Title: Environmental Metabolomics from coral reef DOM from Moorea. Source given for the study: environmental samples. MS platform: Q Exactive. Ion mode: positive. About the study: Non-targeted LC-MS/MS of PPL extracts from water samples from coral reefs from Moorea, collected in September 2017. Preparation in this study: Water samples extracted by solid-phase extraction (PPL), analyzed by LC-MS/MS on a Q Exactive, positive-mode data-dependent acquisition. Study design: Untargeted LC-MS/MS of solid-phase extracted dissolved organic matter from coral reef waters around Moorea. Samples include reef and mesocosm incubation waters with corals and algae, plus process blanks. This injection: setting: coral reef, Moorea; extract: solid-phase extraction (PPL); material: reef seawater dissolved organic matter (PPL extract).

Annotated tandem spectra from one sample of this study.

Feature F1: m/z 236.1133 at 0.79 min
Intense (>30%): 159.0655 [C7H11O4+ (loss of C2H7NO2)]. Moderate (10-30%): 138.0551 [C7H8NO2+ (loss of C2H10O4)],126.0551 [C6H8NO2+]. Faint (<10%): 218.1018,204.0870,200.0917,186.0761,168.0658 [C8H10NO3+ (loss of CH8O3)],144.0656 [C6H10NO3+ (loss of C3H8O3)],117.0549,96.0444,84.0447.
What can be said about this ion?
The ion is C9H18NO6+.

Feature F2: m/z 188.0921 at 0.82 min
Intense (>30%): 170.0815 [C8H12NO3+ (loss of H2O)],128.0708 [C6H10NO2+ (loss of C2H4O2)],111.0443 [C6H7O2+ (loss of C2H7NO2)],84.0447 [C4H6NO+],83.0494 [C5H7O+]. Moderate (10-30%): 126.0552 [C6H8NO2+ (loss of C2H6O2)],110.0603 [C6H8NO+ (loss of C2H6O3)],85.0287 [C4H5O2+],82.0654 [C5H8N+]. Faint (<10%): 188.0919 [C8H14NO4+ precursor],152.0709 [C8H10NO2+ (loss of 2 H2O)],146.0815 [C6H12NO3+ (loss of C2H2O)],98.0602 [C5H8NO+ (loss of C3H6O3)],86.0603 [C4H8NO+].
Best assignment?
The ion is C8H14NO4+. Likely class: Organooxygen compounds.

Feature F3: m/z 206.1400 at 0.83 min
Intense (>30%): 206.1386 [C9H20NO4+ precursor],174.1127 [C8H16NO3+ (loss of CH4O)],170.0815,128.0707 [C6H10NO2+ (loss of C3H10O2)],111.0442 [C6H7O2+ (loss of C3H13NO2)],97.0286 [C5H5O2+]. Moderate (10-30%): 188.1283 [C9H18NO3+ (loss of H2O)],188.0921,146.0813 [C6H12NO3+ (loss of C3H8O)],126.0551 [C6H8NO2+ (loss of C3H12O2)],114.0551,88.0759 [C4H10NO+],84.0446 [C4H6NO+],83.0494 [C5H7O+].
What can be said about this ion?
The ion is C9H20NO4+.

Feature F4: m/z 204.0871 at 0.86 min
Intense (>30%): 144.0658 [C6H10NO3+ (loss of C2H4O2)],142.0865 [C7H12NO2+ (loss of CH2O3)],138.0552 [C7H8NO2+ (loss of CH6O3)],126.0552 [C6H8NO2+ (loss of C2H6O3)],84.0446 [C4H6NO+]. Moderate (10-30%): 186.0763 [C8H12NO4+ (loss of H2O)],168.0658 [C8H10NO3+ (loss of 2 H2O)],98.0602 [C5H8NO+],97.0286 [C5H5O2+],96.0445 [C5H6NO+]. Faint (<10%): 204.0864 [C8H14NO5+ precursor],127.0392 [C6H7O3+ (loss of C2H7NO2)],114.0552 [C5H8NO2+ (loss of C3H6O3)],85.0287 [C4H5O2+].
What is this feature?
The ion is C8H14NO5+. Likely class: Organooxygen compounds.

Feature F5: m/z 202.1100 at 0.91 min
Intense (>30%): 202.1069 [C9H16NO4+ precursor],170.0815 [C8H12NO3+ (loss of CH4O)],142.0865 [C7H12NO2+ (loss of C2H4O2)],140.0707 [C7H10NO2+ (loss of C2H6O2)],128.0708 [C6H10NO2+ (loss of C3H6O2)],125.0599 [C7H9O2+ (loss of C2H7NO2)],111.0443 [C6H7O2+ (loss of C3H9NO2)],110.0602 [C6H8NO+ (loss of C3H8O3)],98.0602 [C5H8NO+],84.0447 [C4H6NO+]. Moderate (10-30%): 152.0710 [C8H10NO2+ (loss of CH6O2)],99.0441 [C5H7O2+],83.0494 [C5H7O+],82.0654 [C5H8N+].
Identity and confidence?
The ion is C9H16NO4+.

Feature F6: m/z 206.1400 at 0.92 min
Intense (>30%): 206.1387 [C9H20NO4+ precursor],174.1129 [C8H16NO3+ (loss of CH4O)],142.0866 [C7H12NO2+ (loss of C2H8O2)],126.0552 [C6H8NO2+ (loss of C3H12O2)],116.0708 [C5H10NO2+ (loss of C4H10O2)],114.0552,113.0599 [C6H9O2+ (loss of C3H11NO2)],112.0759 [C6H10NO+ (loss of C3H10O3)],98.0602 [C5H8NO+],88.0759 [C4H10NO+],84.0447 [C4H6NO+]. Moderate (10-30%): 156.0658,132.1022 [C6H14NO2+ (loss of C3H6O2)],84.0810 [C5H10N+].
Identity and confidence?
The ion is C9H20NO4+.

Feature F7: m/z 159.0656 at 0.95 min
Intense (>30%): 159.0655 [C7H11O4+ precursor],99.0442 [C5H7O2+ (loss of C2H4O2)],85.0286 [C4H5O2+ (loss of C3H6O2)]. Moderate (10-30%): 153.9563,146.9615,135.9455,128.9509,127.0397 [C6H7O3+ (loss of CH4O)],117.0547 [C5H9O3+ (loss of C2H2O)],113.0599 [C6H9O2+ (loss of CH2O2)],102.0550,100.0758,97.0285 [C5H5O2+ (loss of C2H6O2)],81.0337 [C5H5O+ (loss of C2H6O3)].
What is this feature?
The ion is C7H11O4+.

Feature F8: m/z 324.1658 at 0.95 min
Intense (>30%): 306.1557 [C13H24NO7+ (loss of H2O)],292.1390 [C12H22NO7+ (loss of CH4O)],160.0975 [C7H14NO3+],146.0814 [C6H12NO3+],130.0865 [C6H12NO2+],87.0443 [C4H7O2+]. Moderate (10-30%): 274.1283 [C12H20NO6+ (loss of CH6O2)],256.1180 [C12H18NO5+ (loss of CH8O3)],128.0709 [C6H10NO2+],127.0391 [C6H7O3+],116.0707 [C5H10NO2+],98.0604 [C5H8NO+],85.0286 [C4H5O2+],84.0447 [C4H6NO+].
What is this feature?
The ion is C13H26NO8+.

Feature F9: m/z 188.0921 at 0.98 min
Intense (>30%): 170.0814 [C8H12NO3+ (loss of H2O)],128.0708 [C6H10NO2+ (loss of C2H4O2)],126.0552 [C6H8NO2+ (loss of C2H6O2)],111.0442 [C6H7O2+ (loss of C2H7NO2)],85.0286 [C4H5O2+],84.0446 [C4H6NO+]. Moderate (10-30%): 188.0919 [C8H14NO4+ precursor],146.0814 [C6H12NO3+ (loss of C2H2O)],129.0547 [C6H9O3+ (loss of C2H5NO)],110.0602 [C6H8NO+ (loss of C2H6O3)],86.0602 [C4H8NO+],83.0494 [C5H7O+]. Faint (<10%): 152.0707 [C8H10NO2+ (loss of 2 H2O)],82.0654 [C5H8N+].
What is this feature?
The ion is C8H14NO4+. Likely class: Organooxygen compounds. Possibly formed in the source.

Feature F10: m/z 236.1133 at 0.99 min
Intense (>30%): 159.0655 [C7H11O4+ (loss of C2H7NO2)]. Moderate (10-30%): 126.0552 [C6H8NO2+]. Faint (<10%): 218.1189,204.0868 [C8H14NO5+ (loss of CH4O)],186.0764,168.0663,144.0657 [C6H10NO3+ (loss of C3H8O3)],138.0551 [C7H8NO2+ (loss of C2H10O4)],118.0501 [C4H8NO3+],117.0549 [C5H9O3+],111.0442,99.0444,98.0603,84.0446 [C4H6NO+].
What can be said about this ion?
Likely formula C9H17NO6 ([M+H]+, ion C9H18NO6+).

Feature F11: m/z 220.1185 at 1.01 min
Intense (>30%): 188.0921 [C8H14NO4+ (loss of CH4O)],170.0815 [C8H12NO3+ (loss of CH6O2)],128.0708 [C6H10NO2+ (loss of C3H8O3)],126.0552 [C6H8NO2+ (loss of C3H10O3)],111.0443 [C6H7O2+],85.0286 [C4H5O2+],84.0446 [C4H6NO+],83.0494 [C5H7O+]. Moderate (10-30%): 152.0709 [C8H10NO2+ (loss of CH8O3)],146.0815 [C6H12NO3+ (loss of C3H6O2)],129.0548 [C6H9O3+ (loss of C3H9NO2)],110.0603 [C6H8NO+],86.0603 [C4H8NO+],82.0654 [C5H8N+].
What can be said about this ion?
Likely formula C9H17NO5 ([M+H]+, ion C9H18NO5+). Likely class: Organooxygen compounds.

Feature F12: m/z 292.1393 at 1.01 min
Intense (>30%): 274.1273,260.1133 [C11H18NO6+ (loss of CH4O)],130.0865 [C6H12NO2+],126.0555 [C6H8NO2+],116.0709 [C5H10NO2+],87.0444 [C4H7O2+]. Moderate (10-30%): 215.1036,164.0714 [C9H10NO2+],160.0606 [C6H10NO4+],156.0658 [C7H10NO3+],142.0501 [C6H8NO3+],112.0758 [C6H10NO+],102.0552 [C4H8NO2+],98.0603 [C5H8NO+].
What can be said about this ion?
The ion is C12H22NO7+.

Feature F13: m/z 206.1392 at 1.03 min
Intense (>30%): 206.1385 [C9H20NO4+ precursor],174.1128 [C8H16NO3+ (loss of CH4O)],156.0657,147.0476,146.0601,118.0864 [C5H12NO2+ (loss of C4H8O2)],114.0552,99.0442 [C5H7O2+],98.0601 [C5H8NO+]. Moderate (10-30%): 112.0758 [C6H10NO+ (loss of C3H10O3)],97.0648 [C6H9O+],97.0285 [C5H5O2+],88.0759 [C4H10NO+],86.0603 [C4H8NO+].
Annotation?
The ion is C9H20NO4+.

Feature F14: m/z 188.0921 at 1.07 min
Intense (>30%): 128.0708 [C6H10NO2+ (loss of C2H4O2)],126.0552 [C6H8NO2+ (loss of C2H6O2)],111.0442 [C6H7O2+ (loss of C2H7NO2)],84.0446 [C4H6NO+]. Moderate (10-30%): 188.0919 [C8H14NO4+ precursor],170.0815 [C8H12NO3+ (loss of H2O)],110.0603 [C6H8NO+ (loss of C2H6O3)],85.0286 [C4H5O2+],83.0494 [C5H7O+]. Faint (<10%): 152.0708 [C8H10NO2+ (loss of 2 H2O)],146.0815 [C6H12NO3+ (loss of C2H2O)],98.0602 [C5H8NO+ (loss of C3H6O3)],86.0602 [C4H8NO+],82.0654 [C5H8N+].
What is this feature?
The ion is C8H14NO4+. Possibly formed in the source.

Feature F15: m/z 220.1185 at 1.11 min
Intense (>30%): 170.0815 [C8H12NO3+ (loss of CH6O2)],128.0708 [C6H10NO2+ (loss of C3H8O3)],126.0552 [C6H8NO2+ (loss of C3H10O3)],111.0443 [C6H7O2+],84.0446 [C4H6NO+]. Moderate (10-30%): 188.0921 [C8H14NO4+ (loss of CH4O)],152.0709 [C8H10NO2+ (loss of CH8O3)],146.0815 [C6H12NO3+ (loss of C3H6O2)],110.0602 [C6H8NO+],83.0494 [C5H7O+]. Faint (<10%): 202.1075 [C9H16NO4+ (loss of H2O)],86.0602 [C4H8NO+],85.0286 [C4H5O2+],82.0654 [C5H8N+].
What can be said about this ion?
Likely formula C9H17NO5 ([M+H]+, ion C9H18NO5+). Likely class: Organooxygen compounds.

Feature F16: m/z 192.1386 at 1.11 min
Intense (>30%): 192.1386 [C12H18NO+ precursor],119.0494 [C8H7O+ (loss of C4H11N)]. Faint (<10%): 174.1130,174.0915,164.1072,160.0975,146.0961,132.0658,119.9939,118.0863,100.0758 [C5H10NO+ (loss of C7H8)],99.0444,91.0544.
What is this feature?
The ion is C12H18NO+. Likely class: Benzene and substituted derivatives.

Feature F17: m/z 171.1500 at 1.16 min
Intense (>30%): 171.1494 [C9H19N2O+ precursor],89.0712 [C3H9N2O+ (loss of C6H10)]. Moderate (10-30%): 111.0441,83.0858 [C6H11+ (loss of C3H8N2O)]. Faint (<10%): 157.0134,153.0914,153.0550,148.0186,125.0600,107.0856 [C8H11+ (loss of CH8N2O)],97.0646 [C6H9O+ (loss of C3H10N2)],97.0076,88.9526,83.0494 [C5H7O+ (loss of C4H12N2)].
What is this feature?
Likely formula C9H18N2O ([M+H]+, ion C9H19N2O+).

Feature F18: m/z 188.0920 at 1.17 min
Intense (>30%): 128.0707 [C6H10NO2+ (loss of C2H4O2)],126.0551 [C6H8NO2+ (loss of C2H6O2)],84.0446 [C4H6NO+]. Moderate (10-30%): 188.0923 [C8H14NO4+ precursor],170.0814 [C8H12NO3+ (loss of H2O)],146.0814 [C6H12NO3+ (loss of C2H2O)],114.0550 [C5H8NO2+ (loss of C3H6O2)],111.0442 [C6H7O2+ (loss of C2H7NO2)],110.0602 [C6H8NO+ (loss of C2H6O3)],86.0602 [C4H8NO+],85.0286 [C4H5O2+],83.0494 [C5H7O+]. Faint (<10%): 129.0548 [C6H9O3+ (loss of C2H5NO)],100.0758 [C5H10NO+ (loss of C3H4O3)].
Annotation?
The ion is C8H14NO4+. Likely class: Organooxygen compounds. Possibly formed in the source.

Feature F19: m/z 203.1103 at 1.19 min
Intense (>30%): 141.0912 [C8H13O2+ (loss of C2H6S)],99.0442 [C5H7O2+]. Moderate (10-30%): 203.1108 [C10H19O2S+ precursor],123.0806 [C8H11O+ (loss of C2H8OS)],97.0650 [C6H9O+],95.0857 [C7H11+],81.0701 [C6H9+]. Faint (<10%): 113.0960,113.0598,111.0806,111.0441,99.0806,83.0493,79.0545.
Best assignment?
Ion formula probably C10H19O2S+.

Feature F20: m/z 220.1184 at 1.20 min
Intense (>30%): 188.0920 [C8H14NO4+ (loss of CH4O)],170.0814 [C8H12NO3+ (loss of CH6O2)],146.0813 [C6H12NO3+ (loss of C3H6O2)],128.0708 [C6H10NO2+ (loss of C3H8O3)],126.0551 [C6H8NO2+ (loss of C3H10O3)],111.0443 [C6H7O2+],110.0603 [C6H8NO+],84.0446 [C4H6NO+]. Moderate (10-30%): 152.0709 [C8H10NO2+ (loss of CH8O3)],100.0760 [C5H10NO+],83.0493 [C5H7O+]. Faint (<10%): 188.1278,116.0710 [C5H10NO2+],86.0602 [C4H8NO+].
Which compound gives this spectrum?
Likely formula C9H17NO5 ([M+H]+, ion C9H18NO5+). Likely class: Organooxygen compounds.
